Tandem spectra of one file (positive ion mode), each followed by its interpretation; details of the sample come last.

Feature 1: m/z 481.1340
319.0809 ... 100 C16H15O7+ loss of C6H10O5
245.0443 ... 74 C13H9O5+
287.0547 ... 15 C15H11O6+ loss of C7H14O6
259.0599 ... 8 C14H11O5+
269.0437 ... 4
232.0362 ... 4
301.0702 ... 3
What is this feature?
Ion C22H25O12+, likely [M+H]+ of C22H24O12; structure open. Eluted at 272 s.

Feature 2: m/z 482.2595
153.1273 ... 100 C10H17O+
320.0844 ... 42
246.0476 ... 17
319.0809 ... 16
245.0443 ... 12 C13H9O5+
135.1168 ... 7 C10H15+
115.0391 ... 6 C5H7O3+
288.0582 ... 5
133.0494 ... 4 C5H9O4+
97.0288 ... 3
85.0289 ... 3
145.0494 ... 3
287.0547 ... 2
93.0703 ... 2
127.0390 ... 2
What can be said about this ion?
Ion C21H40NO11+, likely [M+NH4]+ of C21H36O11; structure open. Eluted at 275 s.

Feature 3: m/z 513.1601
319.0810 ... 100 C16H15O7+ loss of C7H14O6
245.0443 ... 49 C13H9O5+
259.0599 ... 34 C14H11O5+
301.0705 ... 15 C16H13O6+
287.0544 ... 13 C15H11O6+
333.0972 ... 5 C17H17O7+ loss of C6H12O6
269.0442 ... 2
Identity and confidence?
Ion C23H29O13+, likely [M+H]+ of C23H28O13; structure open. Eluted at 273 s.

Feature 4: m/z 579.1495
267.0648 ... 100 C16H11O4+
289.0703 ... 100 C15H13O6+
285.0755 ... 91 C16H13O5+
243.0650 ... 86 C14H11O4+
123.0441 ... 49 C7H7O2+
327.0859 ... 40 C18H15O6+
453.1180 ... 37 C24H21O9+ loss of C6H6O3
127.0390 ... 32 C6H7O3+
165.0546 ... 28 C9H9O3+
169.0494 ... 18 C8H9O4+
247.0600 ... 13 C13H11O5+
331.0811 ... 12 C17H15O7+
435.1077 ... 11 C24H19O8+ loss of C6H8O4
139.0391 ... 10 C7H7O3+
205.0495 ... 5 C11H9O4+
271.0587 ... 4
153.0182 ... 4 C7H5O4+
417.0985 ... 4
309.0760 ... 4
111.0080 ... 3
281.0798 ... 3
181.0495 ... 3
285.0429 ... 3
411.1076 ... 3
257.0803 ... 3
393.0947 ... 3
415.1024 ... 2
229.0495 ... 2
Annotation?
Ion C30H27O12+, likely [M+H]+ of C30H26O12; structure open. Eluted at 276 s.

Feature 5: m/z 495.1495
259.0599 ... 100 C14H11O5+
301.0703 ... 34 C16H13O6+ loss of C7H14O6
333.0963 ... 12 C17H17O7+ loss of C6H10O5
273.0760 ... 7 C15H13O5+
246.0522 ... 6
269.0442 ... 6 C15H9O5+
85.0289 ... 5 C4H5O2+
163.0388 ... 5 C9H7O3+
231.0659 ... 3
97.0287 ... 2
421.1128 ... 2
Identity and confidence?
Composition C23H27O12+; not identified further. Eluted at 276 s.

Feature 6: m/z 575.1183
181.0494 ... 100 C9H9O4+
407.0759 ... 34 C22H15O8+ loss of C8H8O4
153.0182 ... 17 C7H5O4+
395.0757 ... 10 C21H15O8+ loss of C9H8O4
365.0656 ... 8 C20H13O7+
557.1076 ... 6 C30H21O11+ loss of H2O
575.1197 ... 5 C30H23O12+ precursor
127.0393 ... 4
377.0650 ... 4
379.0800 ... 4
427.0667 ... 4
449.0867 ... 3
421.0932 ... 3
335.0554 ... 3
153.0544 ... 2
389.0623 ... 2
What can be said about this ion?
Ion C30H23O12+, likely [M+H]+ of C30H22O12; structure open. Eluted at 278 s.

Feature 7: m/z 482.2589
153.1272 ... 100 C10H17O+
320.0843 ... 40
133.0495 ... 23 C5H9O4+
115.0391 ... 21 C5H7O3+
319.0808 ... 16
246.0475 ... 14
245.0441 ... 11 C13H9O5+
135.1167 ... 7 C10H15+
97.0288 ... 6 C5H5O2+
288.0580 ... 4 C7H14NO11+ loss of C14H26
295.1019 ... 4
87.0445 ... 4
145.0493 ... 3
85.0289 ... 2
259.0812 ... 2
287.0543 ... 2
What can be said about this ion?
Ion C21H40NO11+, likely [M+NH4]+ of C21H36O11; structure open. Eluted at 272 s.

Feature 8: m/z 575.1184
181.0494 ... 100 C9H9O4+
407.0760 ... 31 C22H15O8+ loss of C8H8O4
153.0182 ... 16 C7H5O4+
395.0753 ... 9 C21H15O8+ loss of C9H8O4
365.0647 ... 8 C20H13O7+
557.1064 ... 5 C30H21O11+ loss of H2O
575.1168 ... 5 C30H23O12+ precursor
379.0814 ... 4 C21H15O7+ loss of C9H8O5
377.0658 ... 4 C21H13O7+ loss of C9H10O5
127.0392 ... 4
421.0902 ... 3
427.0656 ... 3
153.0544 ... 3
449.0870 ... 3
335.0535 ... 2
What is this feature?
Ion C30H23O12+, likely [M+H]+ of C30H22O12; structure open. Eluted at 274 s.

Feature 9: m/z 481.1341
319.0808 ... 100 C16H15O7+ loss of C6H10O5
245.0442 ... 76 C13H9O5+
287.0546 ... 16 C15H11O6+ loss of C7H14O6
259.0598 ... 8 C14H11O5+
232.0363 ... 4
301.0705 ... 4
269.0439 ... 3
What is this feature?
Ion C22H25O12+, likely [M+H]+ of C22H24O12; structure open. Eluted at 276 s.

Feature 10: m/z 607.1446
153.0182 ... 100 C7H5O4+
181.0494 ... 72 C9H9O4+
313.0704 ... 67 C17H13O6+
439.1023 ... 30 C23H19O9+ loss of C8H8O4
271.0599 ... 27 C15H11O5+
303.0862 ... 27 C16H15O6+
407.0758 ... 26 C22H15O8+
395.0760 ... 23 C21H15O8+
179.0338 ... 23 C9H7O4+
195.0289 ... 10 C9H7O5+
261.0756 ... 10 C14H13O5+
287.0910 ... 10 C16H15O5+
449.0870 ... 7 C24H17O9+ loss of C7H10O4
481.1117 ... 7 C25H21O10+ loss of C6H6O3
127.0391 ... 7 C6H7O3+
285.0758 ... 5 C16H13O5+
365.0635 ... 5
243.0652 ... 4 C14H11O4+
379.0813 ... 3
607.1451 ... 3 C31H27O13+ precursor
421.0913 ... 3
353.0662 ... 3
295.0593 ... 3
355.0818 ... 3
269.0804 ... 3
261.0389 ... 2
329.1042 ... 2
557.1083 ... 2
Identity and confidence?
Ion C31H27O13+, likely [M+H]+ of C31H26O13; structure open. Class: Flavonoids. Eluted at 278 s.

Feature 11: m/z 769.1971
181.0494 ... 100 C9H9O4+
153.0181 ... 41 C7H5O4+
395.0760 ... 34 C21H15O8+
407.0760 ... 30 C22H15O8+
439.1022 ... 29 C23H19O9+
607.1437 ... 28 C31H27O13+ loss of C6H10O5
313.0706 ... 26 C17H13O6+
449.0868 ... 15 C24H17O9+
303.0859 ... 12 C16H15O6+
481.1135 ... 9 C25H21O10+
179.0337 ... 8 C9H7O4+
127.0392 ... 6 C6H7O3+
421.0936 ... 6 C23H17O8+
271.0603 ... 5 C15H11O5+
353.0657 ... 5 C19H13O7+
287.0909 ... 4 C16H15O5+
365.0643 ... 4 C20H13O7+
195.0279 ... 4
589.1358 ... 4
427.1074 ... 4
379.0806 ... 3
261.0763 ... 3
557.1101 ... 3
453.1168 ... 2
269.0805 ... 2
Which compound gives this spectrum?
Ion C37H37O18+, likely [M+H]+ of C37H36O18; structure open. Eluted at 278 s.

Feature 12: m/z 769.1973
181.0494 ... 100 C9H9O4+
153.0181 ... 63 C7H5O4+
313.0701 ... 49 C17H13O6+
439.1023 ... 39 C23H19O9+
395.0758 ... 36 C21H15O8+
303.0860 ... 27 C16H15O6+
407.0753 ... 27 C22H15O8+
607.1448 ... 26 C31H27O13+ loss of C6H10O5
481.1131 ... 17 C25H21O10+
179.0337 ... 15 C9H7O4+
449.0864 ... 15 C24H17O9+
271.0596 ... 13 C15H11O5+
287.0907 ... 9 C16H15O5+
127.0388 ... 9 C6H7O3+
195.0294 ... 8 C9H7O5+
353.0638 ... 6
427.1017 ... 6 C22H19O9+
421.0905 ... 6 C23H17O8+
261.0759 ... 5 C14H13O5+
589.1346 ... 4 C31H25O12+ loss of C6H12O6
285.0765 ... 4 C16H13O5+
453.1192 ... 4
355.0794 ... 3
365.0655 ... 3
261.0394 ... 3
273.0757 ... 2
756.7773 ... 2
515.0950 ... 2
Which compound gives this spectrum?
Ion C37H37O18+, likely [M+H]+ of C37H36O18; structure open. Eluted at 277 s.

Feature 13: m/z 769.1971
181.0494 ... 100 C9H9O4+
153.0181 ... 58 C7H5O4+
313.0703 ... 40 C17H13O6+
395.0759 ... 32 C21H15O8+
439.1020 ... 32 C23H19O9+
607.1437 ... 27 C31H27O13+ loss of C6H10O5
303.0860 ... 26 C16H15O6+
407.0759 ... 21 C22H15O8+
179.0337 ... 14 C9H7O4+
449.0870 ... 12 C24H17O9+
481.1131 ... 10 C25H21O10+
271.0595 ... 9 C15H11O5+
127.0389 ... 7 C6H7O3+
287.0913 ... 6 C16H15O5+
261.0764 ... 5 C14H13O5+
195.0286 ... 5 C9H7O5+
353.0649 ... 4 C19H13O7+
453.1190 ... 3
589.1342 ... 3
557.1083 ... 3
355.0800 ... 3
427.1046 ... 3
421.0902 ... 3
243.0654 ... 2
365.0660 ... 2
Annotation?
Ion C37H37O18+, likely [M+H]+ of C37H36O18; structure open. Eluted at 275 s.

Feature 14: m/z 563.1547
289.0705 ... 100 C15H13O6+
107.0494 ... 73 C7H7O+
247.0598 ... 30 C13H11O5+
331.0809 ... 25 C17H15O7+
437.1230 ... 19 C24H21O8+ loss of C6H6O3
127.0389 ... 9 C6H7O3+
395.1129 ... 6 C22H19O7+ loss of C8H8O4
149.0598 ... 5 C9H9O2+
415.1032 ... 5 C21H19O9+ loss of C9H8O2
393.0961 ... 4
271.0600 ... 4
419.1106 ... 4
163.0389 ... 3
229.0498 ... 2
111.0080 ... 2
What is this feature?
Ion C30H27O11+, likely [M+H]+ of C30H26O11; structure open. Eluted at 277 s.

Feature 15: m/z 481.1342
319.0807 ... 100 C16H15O7+ loss of C6H10O5
245.0441 ... 47 C13H9O5+
287.0546 ... 13 C15H11O6+ loss of C7H14O6
259.0598 ... 6 C14H11O5+
301.0704 ... 2
232.0363 ... 2
What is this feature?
Ion C22H25O12+, likely [M+H]+ of C22H24O12; structure open. Eluted at 275 s.

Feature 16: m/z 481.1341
319.0809 ... 100 C16H15O7+ loss of C6H10O5
245.0442 ... 79 C13H9O5+
287.0549 ... 18 C15H11O6+ loss of C7H14O6
259.0594 ... 8 C14H11O5+
165.0546 ... 7 C9H9O3+
301.0700 ... 4
269.0447 ... 3
232.0365 ... 3
193.0495 ... 3
313.0705 ... 3
85.0287 ... 2
Annotation?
Ion C22H25O12+, likely [M+H]+ of C22H24O12; structure open. Eluted at 277 s.

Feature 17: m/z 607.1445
153.0182 ... 100 C7H5O4+
313.0703 ... 71 C17H13O6+
181.0494 ... 55 C9H9O4+
303.0858 ... 31 C16H15O6+
271.0601 ... 28 C15H11O5+
439.1018 ... 28 C23H19O9+ loss of C8H8O4
179.0337 ... 23 C9H7O4+
395.0760 ... 18 C21H15O8+
407.0758 ... 16 C22H15O8+
195.0290 ... 9 C9H7O5+
287.0911 ... 9 C16H15O5+
481.1122 ... 8 C25H21O10+ loss of C6H6O3
261.0755 ... 8 C14H13O5+
285.0758 ... 6 C16H13O5+
449.0860 ... 6 C24H17O9+ loss of C7H10O4
127.0393 ... 6 C6H7O3+
243.0647 ... 5 C14H11O4+
607.1443 ... 4 C31H27O13+ precursor
295.0600 ... 4
421.0901 ... 3
353.0667 ... 3
355.0813 ... 3
453.1185 ... 2
What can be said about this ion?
Ion C31H27O13+, likely [M+H]+ of C31H26O13; structure open. Eluted at 276 s.

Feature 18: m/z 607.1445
153.0181 ... 100 C7H5O4+
313.0703 ... 78 C17H13O6+
181.0493 ... 42 C9H9O4+
439.1023 ... 33 C23H19O9+ loss of C8H8O4
303.0859 ... 31 C16H15O6+
271.0596 ... 30 C15H11O5+
179.0338 ... 27 C9H7O4+
407.0756 ... 18 C22H15O8+
395.0756 ... 13 C21H15O8+
287.0911 ... 11 C16H15O5+
195.0289 ... 11 C9H7O5+
261.0755 ... 10 C14H13O5+
481.1116 ... 7 C25H21O10+ loss of C6H6O3
127.0390 ... 7 C6H7O3+
449.0867 ... 6 C24H17O9+ loss of C7H10O4
285.0752 ... 6 C16H13O5+
243.0658 ... 5 C14H11O4+
295.0593 ... 4 C17H11O5+
355.0811 ... 3
607.1451 ... 3 C31H27O13+ precursor
463.1025 ... 2
421.0940 ... 2
What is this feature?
Ion C31H27O13+, likely [M+H]+ of C31H26O13; structure open. Eluted at 277 s.

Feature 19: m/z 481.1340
319.0809 ... 100 C16H15O7+ loss of C6H10O5
245.0442 ... 51 C13H9O5+
287.0546 ... 14 C15H11O6+ loss of C7H14O6
259.0598 ... 5 C14H11O5+
301.0698 ... 3
269.0443 ... 2
232.0370 ... 2
What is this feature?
Ion C22H25O12+, likely [M+H]+ of C22H24O12; structure open. Eluted at 273 s.

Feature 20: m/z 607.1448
153.0182 ... 100 C7H5O4+
313.0704 ... 80 C17H13O6+
271.0600 ... 30 C15H11O5+
303.0859 ... 28 C16H15O6+
179.0339 ... 24 C9H7O4+
439.1028 ... 20 C23H19O9+ loss of C8H8O4
181.0494 ... 20 C9H9O4+
195.0288 ... 11 C9H7O5+
261.0755 ... 10 C14H13O5+
287.0906 ... 9 C16H15O5+
481.1152 ... 6 C25H21O10+ loss of C6H6O3
243.0649 ... 6 C14H11O4+
127.0391 ... 6 C6H7O3+
285.0756 ... 5 C16H13O5+
407.0739 ... 5
395.0747 ... 5 C21H15O8+
261.0397 ... 4
299.0547 ... 4
421.0916 ... 3
295.0596 ... 3
355.0797 ... 2
Which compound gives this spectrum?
Ion C31H27O13+, likely [M+H]+ of C31H26O13; structure open. Eluted at 274 s.

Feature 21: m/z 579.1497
267.0649 ... 100 C16H11O4+
285.0754 ... 81 C16H13O5+
243.0649 ... 80 C14H11O4+
327.0860 ... 24 C18H15O6+
127.0390 ... 23 C6H7O3+
453.1174 ... 21 C24H21O9+ loss of C6H6O3
169.0494 ... 15 C8H9O4+
139.0389 ... 9 C7H7O3+
289.0704 ... 6 C15H13O6+
165.0546 ... 5 C9H9O3+
435.1070 ... 5 C24H19O8+ loss of C6H8O4
181.0494 ... 4
123.0441 ... 3
417.0957 ... 3
309.0757 ... 3
Best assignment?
Ion C30H27O12+, likely [M+H]+ of C30H26O12; structure open. Eluted at 275 s.

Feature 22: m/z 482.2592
153.1273 ... 100 C10H17O+
133.0495 ... 16 C5H9O4+
115.0391 ... 16 C5H7O3+
320.0843 ... 15
246.0474 ... 7
135.1168 ... 6 C10H15+
319.0808 ... 6
97.0287 ... 5 C5H5O2+
245.0443 ... 4 C13H9O5+
295.1021 ... 3
259.0812 ... 3
145.0494 ... 3
87.0445 ... 2
288.0574 ... 2
85.0288 ... 2
What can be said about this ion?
Ion C21H40NO11+, likely [M+NH4]+ of C21H36O11; structure open. Eluted at 273 s.

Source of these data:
Organism or sample type: Malus domestica
Mass spectrometer: Orbitrap Fusion
Study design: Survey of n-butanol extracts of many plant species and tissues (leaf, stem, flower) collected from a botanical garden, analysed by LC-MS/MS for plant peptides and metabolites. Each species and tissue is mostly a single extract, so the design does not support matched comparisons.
Setting: botanical garden, adult live plants
Material: leaf
Project: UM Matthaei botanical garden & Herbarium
Tags: Plant peptides
